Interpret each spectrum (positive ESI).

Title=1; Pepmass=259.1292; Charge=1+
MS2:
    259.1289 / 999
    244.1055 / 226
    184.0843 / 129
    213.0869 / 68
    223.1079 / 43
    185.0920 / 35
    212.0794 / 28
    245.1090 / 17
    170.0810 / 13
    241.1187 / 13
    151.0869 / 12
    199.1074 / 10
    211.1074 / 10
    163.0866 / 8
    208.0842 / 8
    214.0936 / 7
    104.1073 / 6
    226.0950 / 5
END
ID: Ion C11H19N2O5+, likely [M+H]+ of C11H18N2O5; structure open. RT = 67 s.
Possible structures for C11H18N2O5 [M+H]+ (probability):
aplysiapalythine C, CN=C1CC(O)(CO)CC(NCC(=O)O)=C1OC (0.29)
COC1=C(NC=C(O)CO)CC(O)(CO)CC1=N (in silico) (0.06)
other (0.65)
Peak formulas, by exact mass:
259.1289: C11H19N2O5+ precursor
244.1055: C10H16N2O5+•
241.1187: C11H17N2O4+
223.1079: C11H15N2O3+
212.0794: C9H12N2O4+•
185.0920: C8H13N2O3+
184.0843: C8H12N2O3+•
151.0869: C8H11N2O+

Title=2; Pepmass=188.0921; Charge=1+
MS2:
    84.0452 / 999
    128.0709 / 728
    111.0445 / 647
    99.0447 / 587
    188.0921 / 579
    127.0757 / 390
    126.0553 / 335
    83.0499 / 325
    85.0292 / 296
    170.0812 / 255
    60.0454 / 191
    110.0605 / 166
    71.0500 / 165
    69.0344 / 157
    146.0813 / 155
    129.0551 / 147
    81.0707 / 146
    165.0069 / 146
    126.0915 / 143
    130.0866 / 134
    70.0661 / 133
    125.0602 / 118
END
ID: The ion is C8H14NO4+. RT = 73 s.
Peak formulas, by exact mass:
188.0921: C8H14NO4+ precursor
170.0812: C8H12NO3+
146.0813: C6H12NO3+
130.0866: C6H12NO2+
129.0551: C6H9O3+
128.0709: C6H10NO2+
127.0757: C7H11O2+
126.0915: C7H12NO+
126.0553: C6H8NO2+
125.0602: C7H9O2+
111.0445: C6H7O2+
110.0605: C6H8NO+
99.0447: C5H7O2+
85.0292: C4H5O2+
84.0452: C4H6NO+
83.0499: C5H7O+
81.0707: C6H9+
71.0500: C4H7O+
70.0661: C4H8N+
69.0344: C4H5O+
60.0454: C2H6NO+

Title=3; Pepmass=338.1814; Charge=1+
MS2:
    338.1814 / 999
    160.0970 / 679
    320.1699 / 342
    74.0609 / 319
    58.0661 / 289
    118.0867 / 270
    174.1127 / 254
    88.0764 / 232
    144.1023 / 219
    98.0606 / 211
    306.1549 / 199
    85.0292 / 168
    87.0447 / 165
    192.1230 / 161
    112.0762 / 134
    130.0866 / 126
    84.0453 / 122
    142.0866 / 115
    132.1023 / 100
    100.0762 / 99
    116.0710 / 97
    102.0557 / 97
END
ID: Ion C14H28NO8+, likely [M+H]+ of C14H27NO8; structure open. RT = 76 s.
Peak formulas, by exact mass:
338.1814: C14H28NO8+ precursor
306.1549: C13H24NO7+
192.1230: C8H18NO4+
174.1127: C8H16NO3+
160.0970: C7H14NO3+
144.1023: C7H14NO2+
142.0866: C7H12NO2+
132.1023: C6H14NO2+
130.0866: C6H12NO2+
118.0867: C5H12NO2+
116.0710: C5H10NO2+
112.0762: C6H10NO+
102.0557: C4H8NO2+
100.0762: C5H10NO+
98.0606: C5H8NO+
88.0764: C4H10NO+
87.0447: C4H7O2+
85.0292: C4H5O2+
84.0453: C4H6NO+
74.0609: C3H8NO+
58.0661: C3H8N+

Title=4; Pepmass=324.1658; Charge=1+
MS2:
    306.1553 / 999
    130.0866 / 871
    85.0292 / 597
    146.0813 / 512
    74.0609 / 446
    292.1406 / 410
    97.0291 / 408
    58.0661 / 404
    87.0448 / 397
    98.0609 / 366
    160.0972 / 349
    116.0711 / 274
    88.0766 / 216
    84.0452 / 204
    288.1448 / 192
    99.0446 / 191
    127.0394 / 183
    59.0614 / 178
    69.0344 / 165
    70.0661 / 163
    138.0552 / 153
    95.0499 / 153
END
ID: Ion C13H26NO8+, likely [M+H]+ of C13H25NO8; structure open. Class: Organooxygen compounds. RT = 76 s.
Peak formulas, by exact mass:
306.1553: C13H24NO7+
292.1406: C12H22NO7+
288.1448: C13H22NO6+
160.0972: C7H14NO3+
146.0813: C6H12NO3+
138.0552: C7H8NO2+
130.0866: C6H12NO2+
127.0394: C6H7O3+
116.0711: C5H10NO2+
99.0446: C5H7O2+
98.0609: C5H8NO+
97.0291: C5H5O2+
95.0499: C6H7O+
88.0766: C4H10NO+
87.0448: C4H7O2+
85.0292: C4H5O2+
84.0452: C4H6NO+
74.0609: C3H8NO+
70.0661: C4H8N+
69.0344: C4H5O+
58.0661: C3H8N+

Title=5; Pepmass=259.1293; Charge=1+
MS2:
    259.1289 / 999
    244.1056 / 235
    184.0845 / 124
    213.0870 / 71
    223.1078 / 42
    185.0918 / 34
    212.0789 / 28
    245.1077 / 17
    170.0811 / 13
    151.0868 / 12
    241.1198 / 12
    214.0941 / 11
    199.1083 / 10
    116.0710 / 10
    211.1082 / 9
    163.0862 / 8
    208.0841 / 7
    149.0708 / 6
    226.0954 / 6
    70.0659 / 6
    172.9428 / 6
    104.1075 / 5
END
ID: Ion C11H19N2O5+, likely [M+H]+ of C11H18N2O5; structure open. RT = 77 s.
Possible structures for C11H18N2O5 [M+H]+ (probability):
aplysiapalythine C, CN=C1CC(O)(CO)CC(NCC(=O)O)=C1OC (0.29)
COC1=C(NC=C(O)CO)CC(O)(CO)CC1=N (in silico) (0.06)
other (0.65)
Peak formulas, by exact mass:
259.1289: C11H19N2O5+ precursor
244.1056: C10H16N2O5+•
241.1198: C11H17N2O4+
223.1078: C11H15N2O3+
213.0870: C9H13N2O4+
199.1083: C9H15N2O3+
184.0845: C8H12N2O3+•
151.0868: C8H11N2O+
116.0710: C5H10NO2+

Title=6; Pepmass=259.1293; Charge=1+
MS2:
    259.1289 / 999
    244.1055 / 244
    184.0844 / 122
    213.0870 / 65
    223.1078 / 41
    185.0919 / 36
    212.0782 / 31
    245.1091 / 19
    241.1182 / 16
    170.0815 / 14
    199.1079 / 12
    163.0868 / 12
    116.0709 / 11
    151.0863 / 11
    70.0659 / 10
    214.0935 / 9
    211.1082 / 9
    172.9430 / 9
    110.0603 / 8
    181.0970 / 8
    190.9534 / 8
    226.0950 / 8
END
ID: Ion C11H19N2O5+, likely [M+H]+ of C11H18N2O5; structure open. RT = 87 s.
Possible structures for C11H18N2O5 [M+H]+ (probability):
aplysiapalythine C, CN=C1CC(O)(CO)CC(NCC(=O)O)=C1OC (0.29)
COC1=C(NC=C(O)CO)CC(O)(CO)CC1=N (in silico) (0.06)
other (0.65)
Peak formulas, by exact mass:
259.1289: C11H19N2O5+ precursor
244.1055: C10H16N2O5+•
223.1078: C11H15N2O3+
213.0870: C9H13N2O4+
199.1079: C9H15N2O3+
184.0844: C8H12N2O3+•
170.0815: C8H12NO3+
163.0868: C9H11N2O+
116.0709: C5H10NO2+

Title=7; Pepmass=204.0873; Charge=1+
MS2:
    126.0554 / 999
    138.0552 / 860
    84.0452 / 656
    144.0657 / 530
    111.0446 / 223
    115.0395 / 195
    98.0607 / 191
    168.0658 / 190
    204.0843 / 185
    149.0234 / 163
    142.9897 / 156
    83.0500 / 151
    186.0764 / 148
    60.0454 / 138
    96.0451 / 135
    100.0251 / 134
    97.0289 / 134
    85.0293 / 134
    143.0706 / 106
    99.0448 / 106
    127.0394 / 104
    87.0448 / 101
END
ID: The ion is C8H14NO5+. RT = 90 s.
Peak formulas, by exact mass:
186.0764: C8H12NO4+
168.0658: C8H10NO3+
144.0657: C6H10NO3+
143.0706: C7H11O3+
138.0552: C7H8NO2+
127.0394: C6H7O3+
126.0554: C6H8NO2+
115.0395: C5H7O3+
111.0446: C6H7O2+
99.0448: C5H7O2+
98.0607: C5H8NO+
97.0289: C5H5O2+
96.0451: C5H6NO+
87.0448: C4H7O2+
85.0293: C4H5O2+
84.0452: C4H6NO+
83.0500: C5H7O+
60.0454: C2H6NO+

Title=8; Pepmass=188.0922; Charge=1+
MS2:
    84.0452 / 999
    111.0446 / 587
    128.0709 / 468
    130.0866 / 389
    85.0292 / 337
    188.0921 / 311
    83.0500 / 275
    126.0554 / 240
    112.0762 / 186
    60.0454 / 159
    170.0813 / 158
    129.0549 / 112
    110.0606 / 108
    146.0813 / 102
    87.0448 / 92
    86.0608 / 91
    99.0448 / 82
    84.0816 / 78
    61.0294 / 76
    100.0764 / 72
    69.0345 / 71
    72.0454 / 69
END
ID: The ion is C8H14NO4+. Class: Organooxygen compounds. RT = 93 s.
Peak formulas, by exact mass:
188.0921: C8H14NO4+ precursor
170.0813: C8H12NO3+
146.0813: C6H12NO3+
130.0866: C6H12NO2+
129.0549: C6H9O3+
128.0709: C6H10NO2+
126.0554: C6H8NO2+
112.0762: C6H10NO+
111.0446: C6H7O2+
110.0606: C6H8NO+
100.0764: C5H10NO+
99.0448: C5H7O2+
87.0448: C4H7O2+
86.0608: C4H8NO+
85.0292: C4H5O2+
84.0816: C5H10N+
84.0452: C4H6NO+
83.0500: C5H7O+
72.0454: C3H6NO+
69.0345: C4H5O+
61.0294: C2H5O2+
60.0454: C2H6NO+

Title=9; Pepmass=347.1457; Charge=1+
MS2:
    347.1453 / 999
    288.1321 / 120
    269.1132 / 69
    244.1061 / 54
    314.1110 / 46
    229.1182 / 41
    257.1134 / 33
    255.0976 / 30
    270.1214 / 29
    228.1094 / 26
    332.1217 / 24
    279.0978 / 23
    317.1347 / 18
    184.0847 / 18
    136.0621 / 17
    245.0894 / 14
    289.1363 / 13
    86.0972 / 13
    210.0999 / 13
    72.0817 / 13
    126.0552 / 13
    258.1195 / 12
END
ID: Ion C14H23N2O8+, likely [M+H]+ of C14H22N2O8; structure open. Class: Carboxylic acids and derivatives. RT = 98 s.
Possible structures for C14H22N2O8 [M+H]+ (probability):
Porphyra-334, COC1=C(NC(C(=O)O)C(C)O)CC(O)(CO)CC1=NCC(=O)O (0.12)
other (0.88)
Peak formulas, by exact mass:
347.1453: C14H23N2O8+ precursor
332.1217: C13H20N2O8+•
317.1347: C13H21N2O7+
314.1110: C13H18N2O7+•
288.1321: C12H20N2O6+•
279.0978: C13H15N2O5+
270.1214: C9H20NO8+
269.1132: C12H17N2O5+
257.1134: C11H17N2O5+
255.0976: C11H15N2O5+
245.0894: C10H15NO6+•
244.1061: C10H16N2O5+•
229.1182: C10H17N2O4+
228.1094: C7H18NO7+
210.0999: C10H14N2O3+•
184.0847: C8H12N2O3+•
136.0621: C4H10NO4+
126.0552: C6H8NO2+
86.0972: C5H12N+
72.0817: C4H10N+

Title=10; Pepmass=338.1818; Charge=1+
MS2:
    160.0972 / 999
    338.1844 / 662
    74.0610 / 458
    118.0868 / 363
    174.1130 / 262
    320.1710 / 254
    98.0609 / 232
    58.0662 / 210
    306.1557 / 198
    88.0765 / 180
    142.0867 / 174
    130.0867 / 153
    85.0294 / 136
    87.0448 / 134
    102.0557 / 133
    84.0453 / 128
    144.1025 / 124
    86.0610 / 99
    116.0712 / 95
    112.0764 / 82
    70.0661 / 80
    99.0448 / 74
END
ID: The ion is C14H28NO8+. Class: Organooxygen compounds. RT = 104 s.
Peak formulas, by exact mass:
338.1844: C14H28NO8+ precursor
320.1710: C14H26NO7+
306.1557: C13H24NO7+
174.1130: C8H16NO3+
160.0972: C7H14NO3+
144.1025: C7H14NO2+
142.0867: C7H12NO2+
130.0867: C6H12NO2+
118.0868: C5H12NO2+
116.0712: C5H10NO2+
112.0764: C6H10NO+
102.0557: C4H8NO2+
99.0448: C5H7O2+
98.0609: C5H8NO+
88.0765: C4H10NO+
87.0448: C4H7O2+
86.0610: C4H8NO+
85.0294: C4H5O2+
84.0453: C4H6NO+
74.0610: C3H8NO+
70.0661: C4H8N+
58.0662: C3H8N+

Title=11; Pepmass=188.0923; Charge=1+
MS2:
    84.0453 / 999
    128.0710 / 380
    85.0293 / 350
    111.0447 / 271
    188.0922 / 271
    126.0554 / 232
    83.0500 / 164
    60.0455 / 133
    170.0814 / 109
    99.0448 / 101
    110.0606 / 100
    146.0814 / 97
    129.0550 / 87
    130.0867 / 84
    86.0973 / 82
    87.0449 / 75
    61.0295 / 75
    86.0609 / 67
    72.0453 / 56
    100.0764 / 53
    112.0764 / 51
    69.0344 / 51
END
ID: The ion is C8H14NO4+. Class: Organooxygen compounds. RT = 105 s.
Peak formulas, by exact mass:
188.0922: C8H14NO4+ precursor
170.0814: C8H12NO3+
146.0814: C6H12NO3+
130.0867: C6H12NO2+
129.0550: C6H9O3+
128.0710: C6H10NO2+
126.0554: C6H8NO2+
112.0764: C6H10NO+
111.0447: C6H7O2+
110.0606: C6H8NO+
100.0764: C5H10NO+
99.0448: C5H7O2+
87.0449: C4H7O2+
86.0973: C5H12N+
86.0609: C4H8NO+
85.0293: C4H5O2+
84.0453: C4H6NO+
83.0500: C5H7O+
72.0453: C3H6NO+
69.0344: C4H5O+
61.0295: C2H5O2+
60.0455: C2H6NO+

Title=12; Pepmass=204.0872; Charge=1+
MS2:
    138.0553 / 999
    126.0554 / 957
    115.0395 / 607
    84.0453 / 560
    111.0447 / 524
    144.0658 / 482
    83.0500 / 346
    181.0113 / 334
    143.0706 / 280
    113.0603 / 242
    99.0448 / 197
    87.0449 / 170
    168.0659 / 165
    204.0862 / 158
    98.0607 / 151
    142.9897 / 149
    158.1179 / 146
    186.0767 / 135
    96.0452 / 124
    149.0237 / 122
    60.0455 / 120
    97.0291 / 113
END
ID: The ion is C8H14NO5+. RT = 111 s.
Peak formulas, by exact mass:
204.0862: C8H14NO5+ precursor
186.0767: C8H12NO4+
168.0659: C8H10NO3+
144.0658: C6H10NO3+
143.0706: C7H11O3+
138.0553: C7H8NO2+
126.0554: C6H8NO2+
115.0395: C5H7O3+
113.0603: C6H9O2+
111.0447: C6H7O2+
99.0448: C5H7O2+
98.0607: C5H8NO+
97.0291: C5H5O2+
96.0452: C5H6NO+
87.0449: C4H7O2+
84.0453: C4H6NO+
83.0500: C5H7O+
60.0455: C2H6NO+

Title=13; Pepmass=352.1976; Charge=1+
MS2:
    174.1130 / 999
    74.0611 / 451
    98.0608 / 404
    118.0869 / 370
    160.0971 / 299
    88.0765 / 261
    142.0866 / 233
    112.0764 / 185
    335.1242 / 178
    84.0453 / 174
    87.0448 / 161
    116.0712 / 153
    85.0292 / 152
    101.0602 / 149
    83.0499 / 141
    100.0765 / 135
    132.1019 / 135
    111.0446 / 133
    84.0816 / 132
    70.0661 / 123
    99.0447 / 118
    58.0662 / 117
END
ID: Ion C15H30NO8+, likely [M+H]+ of C15H29NO8; structure open. Class: Organooxygen compounds. RT = 114 s.
Peak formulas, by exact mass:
174.1130: C8H16NO3+
160.0971: C7H14NO3+
142.0866: C7H12NO2+
132.1019: C6H14NO2+
118.0869: C5H12NO2+
116.0712: C5H10NO2+
112.0764: C6H10NO+
111.0446: C6H7O2+
101.0602: C5H9O2+
100.0765: C5H10NO+
99.0447: C5H7O2+
98.0608: C5H8NO+
88.0765: C4H10NO+
87.0448: C4H7O2+
85.0292: C4H5O2+
84.0816: C5H10N+
84.0453: C4H6NO+
83.0499: C5H7O+
74.0611: C3H8NO+
70.0661: C4H8N+
58.0662: C3H8N+

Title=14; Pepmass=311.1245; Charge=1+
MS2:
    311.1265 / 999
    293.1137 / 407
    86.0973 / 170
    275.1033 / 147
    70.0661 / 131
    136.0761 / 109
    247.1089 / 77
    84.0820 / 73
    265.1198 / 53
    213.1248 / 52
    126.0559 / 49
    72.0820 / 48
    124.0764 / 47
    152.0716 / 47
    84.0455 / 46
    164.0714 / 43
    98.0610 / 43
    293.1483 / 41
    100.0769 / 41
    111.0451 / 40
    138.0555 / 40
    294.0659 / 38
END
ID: Ion C14H19N2O6+, likely [M+H]+ of C14H18N2O6; structure open. Class: Carboxylic acids and derivatives. RT = 114 s.
Peak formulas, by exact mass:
311.1265: C14H19N2O6+ precursor
293.1137: C14H17N2O5+
275.1033: C14H15N2O4+
265.1198: C13H17N2O4+
247.1089: C13H15N2O3+
213.1248: C10H17N2O3+
164.0714: C9H10NO2+
152.0716: C8H10NO2+
138.0555: C7H8NO2+
136.0761: C8H10NO+
126.0559: C6H8NO2+
124.0764: C7H10NO+
111.0451: C6H7O2+
100.0769: C5H10NO+
98.0610: C5H8NO+
86.0973: C5H12N+
84.0820: C5H10N+
84.0455: C4H6NO+
72.0820: C4H10N+
70.0661: C4H8N+

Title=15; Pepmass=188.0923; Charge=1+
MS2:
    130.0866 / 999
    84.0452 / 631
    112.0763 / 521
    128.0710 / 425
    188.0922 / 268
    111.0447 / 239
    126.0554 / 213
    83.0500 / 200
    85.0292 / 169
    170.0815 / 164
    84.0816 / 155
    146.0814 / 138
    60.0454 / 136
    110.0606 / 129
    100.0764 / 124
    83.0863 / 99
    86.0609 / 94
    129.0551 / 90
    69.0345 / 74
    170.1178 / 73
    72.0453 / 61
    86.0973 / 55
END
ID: The ion is C8H14NO4+. RT = 115 s.
Peak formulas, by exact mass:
188.0922: C8H14NO4+ precursor
170.0815: C8H12NO3+
146.0814: C6H12NO3+
130.0866: C6H12NO2+
129.0551: C6H9O3+
128.0710: C6H10NO2+
126.0554: C6H8NO2+
112.0763: C6H10NO+
111.0447: C6H7O2+
110.0606: C6H8NO+
100.0764: C5H10NO+
86.0973: C5H12N+
86.0609: C4H8NO+
85.0292: C4H5O2+
84.0816: C5H10N+
84.0452: C4H6NO+
83.0863: C6H11+
83.0500: C5H7O+
72.0453: C3H6NO+
69.0345: C4H5O+
60.0454: C2H6NO+

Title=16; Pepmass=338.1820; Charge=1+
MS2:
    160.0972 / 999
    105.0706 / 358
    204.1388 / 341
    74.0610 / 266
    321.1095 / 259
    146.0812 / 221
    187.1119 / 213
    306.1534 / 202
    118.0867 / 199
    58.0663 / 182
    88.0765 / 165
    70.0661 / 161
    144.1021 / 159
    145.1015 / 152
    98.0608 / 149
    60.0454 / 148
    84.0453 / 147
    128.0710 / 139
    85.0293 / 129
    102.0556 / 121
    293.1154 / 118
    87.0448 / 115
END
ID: Ion C14H28NO8+, likely [M+H]+ of C14H27NO8; structure open. Class: Organooxygen compounds. RT = 115 s.
Peak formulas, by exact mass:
204.1388: C13H18NO+
187.1119: C13H15O+
160.0972: C7H14NO3+
146.0812: C6H12NO3+
145.1015: C11H13+
144.1021: C7H14NO2+
128.0710: C6H10NO2+
118.0867: C5H12NO2+
105.0706: C8H9+
102.0556: C4H8NO2+
98.0608: C5H8NO+
88.0765: C4H10NO+
87.0448: C4H7O2+
85.0293: C4H5O2+
84.0453: C4H6NO+
74.0610: C3H8NO+
70.0661: C4H8N+
60.0454: C2H6NO+
58.0663: C3H8N+

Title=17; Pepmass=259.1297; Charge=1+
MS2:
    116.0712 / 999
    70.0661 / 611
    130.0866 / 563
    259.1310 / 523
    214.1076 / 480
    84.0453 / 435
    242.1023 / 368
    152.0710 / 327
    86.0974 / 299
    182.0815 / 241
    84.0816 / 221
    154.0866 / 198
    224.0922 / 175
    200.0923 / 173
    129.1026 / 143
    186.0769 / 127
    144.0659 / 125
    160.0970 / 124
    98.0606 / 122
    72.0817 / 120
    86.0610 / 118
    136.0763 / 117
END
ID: The ion is C11H19N2O5+. Class: Carboxylic acids and derivatives. RT = 116 s.
Peak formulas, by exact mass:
259.1310: C11H19N2O5+ precursor
242.1023: C11H16NO5+
224.0922: C11H14NO4+
214.1076: C10H16NO4+
200.0923: C9H14NO4+
186.0769: C8H12NO4+
182.0815: C9H12NO3+
160.0970: C7H14NO3+
154.0866: C8H12NO2+
152.0710: C8H10NO2+
144.0659: C6H10NO3+
136.0763: C8H10NO+
130.0866: C6H12NO2+
129.1026: C6H13N2O+
116.0712: C5H10NO2+
98.0606: C5H8NO+
86.0974: C5H12N+
86.0610: C4H8NO+
84.0816: C5H10N+
84.0453: C4H6NO+
72.0817: C4H10N+
70.0661: C4H8N+

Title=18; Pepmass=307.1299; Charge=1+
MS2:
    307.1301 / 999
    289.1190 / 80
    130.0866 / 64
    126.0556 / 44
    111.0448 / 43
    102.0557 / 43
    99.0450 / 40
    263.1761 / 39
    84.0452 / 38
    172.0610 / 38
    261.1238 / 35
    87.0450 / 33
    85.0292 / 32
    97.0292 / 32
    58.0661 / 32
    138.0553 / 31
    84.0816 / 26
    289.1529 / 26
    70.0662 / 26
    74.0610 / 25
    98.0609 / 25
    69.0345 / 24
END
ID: Ion C15H19N2O5+, likely [M+H]+ of C15H18N2O5; structure open. RT = 117 s.
Possible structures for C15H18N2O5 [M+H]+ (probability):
O=C(O)c1cccc(N(CCO)CCN2C(=O)CCC2=O)c1 (in silico) (0.05)
O=C(O)CC1C=CC(NC(=O)Nc2ccccc2)C(CO)O1 (0.04)
COc1ccc(CCN2C(=O)NC(CCC(=O)O)C2=O)cc1 (0.03)
other (0.88)
Peak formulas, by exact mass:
307.1301: C15H19N2O5+ precursor
289.1190: C15H17N2O4+
261.1238: C14H17N2O3+
172.0610: C7H10NO4+
138.0553: C7H8NO2+
130.0866: C6H12NO2+
126.0556: C6H8NO2+
111.0448: C6H7O2+
102.0557: C4H8NO2+
99.0450: C5H7O2+
98.0609: C5H8NO+
97.0292: C5H5O2+
87.0450: C4H7O2+
85.0292: C4H5O2+
84.0816: C5H10N+
84.0452: C4H6NO+
74.0610: C3H8NO+
70.0662: C4H8N+
69.0345: C4H5O+
58.0661: C3H8N+

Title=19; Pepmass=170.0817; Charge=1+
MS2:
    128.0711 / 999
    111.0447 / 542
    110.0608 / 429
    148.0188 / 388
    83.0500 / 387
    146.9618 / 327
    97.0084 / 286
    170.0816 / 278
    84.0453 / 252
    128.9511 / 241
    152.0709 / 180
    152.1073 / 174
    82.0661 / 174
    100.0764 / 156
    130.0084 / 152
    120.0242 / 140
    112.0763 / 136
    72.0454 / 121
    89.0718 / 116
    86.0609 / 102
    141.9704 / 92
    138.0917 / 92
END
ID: The ion is C8H12NO3+. RT = 119 s.
Peak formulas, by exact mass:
170.0816: C8H12NO3+ precursor
152.0709: C8H10NO2+
128.0711: C6H10NO2+
112.0763: C6H10NO+
111.0447: C6H7O2+
110.0608: C6H8NO+
100.0764: C5H10NO+
86.0609: C4H8NO+
84.0453: C4H6NO+
83.0500: C5H7O+
82.0661: C5H8N+
72.0454: C3H6NO+

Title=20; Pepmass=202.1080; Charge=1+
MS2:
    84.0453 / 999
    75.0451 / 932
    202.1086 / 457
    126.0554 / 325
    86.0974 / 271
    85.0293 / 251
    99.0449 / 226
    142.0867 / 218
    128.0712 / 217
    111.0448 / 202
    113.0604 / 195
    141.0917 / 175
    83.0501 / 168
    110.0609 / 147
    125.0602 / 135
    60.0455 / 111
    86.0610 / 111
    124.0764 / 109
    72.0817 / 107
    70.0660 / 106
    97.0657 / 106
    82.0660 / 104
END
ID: The ion is C9H16NO4+. RT = 123 s.
Peak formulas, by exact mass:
202.1086: C9H16NO4+ precursor
142.0867: C7H12NO2+
141.0917: C8H13O2+
128.0712: C6H10NO2+
126.0554: C6H8NO2+
125.0602: C7H9O2+
124.0764: C7H10NO+
113.0604: C6H9O2+
111.0448: C6H7O2+
110.0609: C6H8NO+
99.0449: C5H7O2+
97.0657: C6H9O+
86.0974: C5H12N+
86.0610: C4H8NO+
85.0293: C4H5O2+
84.0453: C4H6NO+
83.0501: C5H7O+
82.0660: C5H8N+
75.0451: C3H7O2+
72.0817: C4H10N+
70.0660: C4H8N+
60.0455: C2H6NO+

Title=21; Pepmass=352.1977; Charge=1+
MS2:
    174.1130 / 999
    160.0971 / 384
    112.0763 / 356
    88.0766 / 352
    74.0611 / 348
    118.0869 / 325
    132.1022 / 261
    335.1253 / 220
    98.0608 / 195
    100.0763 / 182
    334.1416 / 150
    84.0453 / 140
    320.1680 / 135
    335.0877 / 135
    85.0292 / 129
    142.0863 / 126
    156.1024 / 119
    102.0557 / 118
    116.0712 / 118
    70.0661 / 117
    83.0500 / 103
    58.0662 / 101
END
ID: Ion C15H30NO8+, likely [M+H]+ of C15H29NO8; structure open. Class: Organooxygen compounds. RT = 124 s.
Peak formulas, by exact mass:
174.1130: C8H16NO3+
160.0971: C7H14NO3+
156.1024: C8H14NO2+
142.0863: C7H12NO2+
132.1022: C6H14NO2+
118.0869: C5H12NO2+
116.0712: C5H10NO2+
112.0763: C6H10NO+
102.0557: C4H8NO2+
100.0763: C5H10NO+
98.0608: C5H8NO+
88.0766: C4H10NO+
85.0292: C4H5O2+
84.0453: C4H6NO+
83.0500: C5H7O+
74.0611: C3H8NO+
70.0661: C4H8N+
58.0662: C3H8N+

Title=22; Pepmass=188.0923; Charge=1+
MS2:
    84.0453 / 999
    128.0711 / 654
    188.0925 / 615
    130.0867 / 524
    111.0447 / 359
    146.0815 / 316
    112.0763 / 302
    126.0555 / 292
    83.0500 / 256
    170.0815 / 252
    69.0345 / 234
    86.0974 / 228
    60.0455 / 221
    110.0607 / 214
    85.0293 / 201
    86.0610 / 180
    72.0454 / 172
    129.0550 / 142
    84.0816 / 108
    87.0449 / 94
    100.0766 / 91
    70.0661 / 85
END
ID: The ion is C8H14NO4+. RT = 126 s.
Peak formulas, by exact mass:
188.0925: C8H14NO4+ precursor
170.0815: C8H12NO3+
146.0815: C6H12NO3+
130.0867: C6H12NO2+
129.0550: C6H9O3+
128.0711: C6H10NO2+
126.0555: C6H8NO2+
112.0763: C6H10NO+
111.0447: C6H7O2+
110.0607: C6H8NO+
100.0766: C5H10NO+
87.0449: C4H7O2+
86.0974: C5H12N+
86.0610: C4H8NO+
85.0293: C4H5O2+
84.0816: C5H10N+
84.0453: C4H6NO+
83.0500: C5H7O+
72.0454: C3H6NO+
70.0661: C4H8N+
69.0345: C4H5O+
60.0455: C2H6NO+

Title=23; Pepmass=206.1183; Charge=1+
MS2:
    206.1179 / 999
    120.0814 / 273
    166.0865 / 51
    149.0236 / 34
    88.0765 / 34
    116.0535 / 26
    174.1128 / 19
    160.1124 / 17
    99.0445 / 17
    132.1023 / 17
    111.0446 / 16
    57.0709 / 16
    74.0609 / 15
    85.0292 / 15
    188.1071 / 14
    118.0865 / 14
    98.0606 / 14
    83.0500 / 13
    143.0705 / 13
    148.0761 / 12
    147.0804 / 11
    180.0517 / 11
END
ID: The ion is C12H16NO2+. RT = 132 s.
Peak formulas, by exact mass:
206.1179: C12H16NO2+ precursor
188.1071: C12H14NO+
166.0865: C9H12NO2+
160.1124: C11H14N+
148.0761: C9H10NO+
147.0804: C10H11O+
120.0814: C8H10N+
118.0865: C5H12NO2+
111.0446: C6H7O2+
99.0445: C5H7O2+
98.0606: C5H8NO+
88.0765: C4H10NO+
85.0292: C4H5O2+
83.0500: C5H7O+
74.0609: C3H8NO+
57.0709: C4H9+

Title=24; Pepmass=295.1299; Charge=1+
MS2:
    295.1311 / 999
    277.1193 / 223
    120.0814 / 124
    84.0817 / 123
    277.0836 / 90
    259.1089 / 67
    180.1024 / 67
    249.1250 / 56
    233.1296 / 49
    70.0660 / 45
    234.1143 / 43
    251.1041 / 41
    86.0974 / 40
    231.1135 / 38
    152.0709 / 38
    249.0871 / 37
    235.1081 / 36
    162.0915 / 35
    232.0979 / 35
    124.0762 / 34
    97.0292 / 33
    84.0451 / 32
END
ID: Ion C14H19N2O5+, likely [M+H]+ of C14H18N2O5; structure open. RT = 136 s.
Possible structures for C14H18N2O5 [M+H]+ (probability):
Glutamylphenylalanine, NC(CCC(=O)NC(Cc1ccccc1)C(=O)O)C(=O)O (0.16)
NC(CCC(=O)O)C(=O)OC(=O)C(N)Cc1ccccc1 (0.04)
Aspartame, COC(=O)C(Cc1ccccc1)NC(=O)C(N)CC(=O)O (0.04)
other (0.76)
Peak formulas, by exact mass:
295.1311: C14H19N2O5+ precursor
277.1193: C14H17N2O4+
259.1089: C14H15N2O3+
251.1041: C12H15N2O4+
249.1250: C13H17N2O3+
249.0871: C12H13N2O4+
235.1081: C12H15N2O3+
234.1143: C13H16NO3+
233.1296: C13H17N2O2+
232.0979: C13H14NO3+
231.1135: C13H15N2O2+
180.1024: C10H14NO2+
162.0915: C10H12NO+
152.0709: C8H10NO2+
124.0762: C7H10NO+
120.0814: C8H10N+
97.0292: C5H5O2+
86.0974: C5H12N+
84.0817: C5H10N+
84.0451: C4H6NO+
70.0660: C4H8N+

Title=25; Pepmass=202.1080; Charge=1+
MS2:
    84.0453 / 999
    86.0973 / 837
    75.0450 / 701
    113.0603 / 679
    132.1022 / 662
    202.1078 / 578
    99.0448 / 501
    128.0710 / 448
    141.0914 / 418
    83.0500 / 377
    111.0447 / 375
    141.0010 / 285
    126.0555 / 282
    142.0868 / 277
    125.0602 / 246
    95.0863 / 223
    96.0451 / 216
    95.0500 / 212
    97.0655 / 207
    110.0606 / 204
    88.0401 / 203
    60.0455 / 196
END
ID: The ion is C9H16NO4+. RT = 137 s.
Peak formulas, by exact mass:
202.1078: C9H16NO4+ precursor
142.0868: C7H12NO2+
141.0914: C8H13O2+
132.1022: C6H14NO2+
128.0710: C6H10NO2+
126.0555: C6H8NO2+
125.0602: C7H9O2+
113.0603: C6H9O2+
111.0447: C6H7O2+
110.0606: C6H8NO+
99.0448: C5H7O2+
97.0655: C6H9O+
96.0451: C5H6NO+
95.0863: C7H11+
95.0500: C6H7O+
88.0401: C3H6NO2+
86.0973: C5H12N+
84.0453: C4H6NO+
83.0500: C5H7O+
75.0450: C3H7O2+
60.0455: C2H6NO+

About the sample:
Source given for the study: environmental samples
Extract: PPL solid-phase extraction
Material: algae extract 45% in marine DOM
Method: laboratory 12
Study: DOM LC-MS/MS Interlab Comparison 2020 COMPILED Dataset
